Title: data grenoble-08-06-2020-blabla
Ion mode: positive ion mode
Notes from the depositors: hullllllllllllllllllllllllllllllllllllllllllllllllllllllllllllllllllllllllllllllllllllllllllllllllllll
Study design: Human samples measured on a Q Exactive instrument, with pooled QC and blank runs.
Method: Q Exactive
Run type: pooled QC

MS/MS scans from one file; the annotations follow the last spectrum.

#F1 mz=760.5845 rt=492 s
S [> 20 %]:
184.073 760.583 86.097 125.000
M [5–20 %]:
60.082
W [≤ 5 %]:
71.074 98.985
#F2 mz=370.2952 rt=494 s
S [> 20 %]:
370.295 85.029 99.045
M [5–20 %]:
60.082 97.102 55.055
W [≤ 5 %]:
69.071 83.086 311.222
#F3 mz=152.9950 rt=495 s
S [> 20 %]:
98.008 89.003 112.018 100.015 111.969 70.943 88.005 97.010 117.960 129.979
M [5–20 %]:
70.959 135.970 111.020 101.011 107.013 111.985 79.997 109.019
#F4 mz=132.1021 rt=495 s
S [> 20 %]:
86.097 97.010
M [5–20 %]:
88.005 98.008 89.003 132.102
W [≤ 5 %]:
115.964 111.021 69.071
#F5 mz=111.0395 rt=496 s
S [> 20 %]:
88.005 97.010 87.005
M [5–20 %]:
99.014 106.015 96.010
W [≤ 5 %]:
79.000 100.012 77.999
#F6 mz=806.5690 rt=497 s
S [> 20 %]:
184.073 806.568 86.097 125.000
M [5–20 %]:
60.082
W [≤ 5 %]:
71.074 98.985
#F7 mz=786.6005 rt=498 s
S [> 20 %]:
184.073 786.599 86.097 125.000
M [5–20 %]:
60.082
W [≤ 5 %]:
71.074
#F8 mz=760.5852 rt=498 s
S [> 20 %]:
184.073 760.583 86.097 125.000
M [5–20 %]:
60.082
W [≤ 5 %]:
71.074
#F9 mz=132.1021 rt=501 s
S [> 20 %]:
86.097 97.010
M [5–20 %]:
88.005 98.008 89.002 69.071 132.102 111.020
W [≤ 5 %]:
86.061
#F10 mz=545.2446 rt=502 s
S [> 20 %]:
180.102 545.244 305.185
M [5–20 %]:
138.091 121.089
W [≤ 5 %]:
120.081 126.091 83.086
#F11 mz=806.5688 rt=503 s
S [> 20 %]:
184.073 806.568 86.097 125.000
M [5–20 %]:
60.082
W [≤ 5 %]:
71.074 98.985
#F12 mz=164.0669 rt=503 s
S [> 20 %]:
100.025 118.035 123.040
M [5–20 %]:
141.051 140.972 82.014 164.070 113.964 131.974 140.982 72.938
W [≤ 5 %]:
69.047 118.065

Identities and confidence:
F1 (760.5845): Lipid: PC 34:1 (C42H82NO8P, [M+H]+). Only the total of carbons and double bonds is known.
F2 (370.2952): Main product ions: 99.045 C5H7O2+, 85.029 C4H5O2+, 60.082 C3H10N+. Lipid: CAR 14:1 (C21H39NO4, [M+H]+). The chain is known only by its carbons and double bonds.
F3 (152.9950): No annotation.
F4 (132.1021): Likely formula C6H13NO2 ([M+H]+, ion C6H14NO2+). Likely class: Carboxylic acids and derivatives. Estimated probability 1.00.
Possible structures for C6H13NO2 [M+H]+ (probability): Leucine, CC(C)CC(N)C(=O)O, p=0.13; Isoleucine, CCC(C)C(N)C(=O)O, p=0.06; Norleucine, CCCCC(N)C(=O)O, p=0.04; not listed, p=0.77
F5 (111.0395): Unknown.
F6 (806.5690): Main product ions: 184.073 C5H15NO4P+, 125.000 C2H6O4P+, 86.097 C5H12N+. PC 38:6, C46H80NO8P, [M+H]+; phosphatidylcholine by its class-specific fragments.
F7 (786.6005): PC 36:2, C44H84NO8P, [M+H]+; phosphatidylcholine by its class-specific fragments.
F8 (760.5852): Lipid: PC 34:1 (C42H82NO8P, [M+H]+). Only the total of carbons and double bonds is known.
F9 (132.1021): Likely formula C6H13NO2 ([M+H]+, ion C6H14NO2+). Likely class: Carboxylic acids and derivatives.
Possible structures for C6H13NO2 [M+H]+ (probability): Leucine, CC(C)CC(N)C(=O)O, p=0.13; Isoleucine, CCC(C)C(N)C(=O)O, p=0.06; Norleucine, CCCCC(N)C(=O)O, p=0.04; not listed, p=0.77
F10 (545.2446): Not annotated.
F11 (806.5688): Assigned ions: 184.073 C5H15NO4P+, 86.097 C5H12N+. phosphatidylcholine; PC 38:6; C46H80NO8P; [M+H]+. Only the total of carbons and double bonds is known.
F12 (164.0669): No confident match or formula.
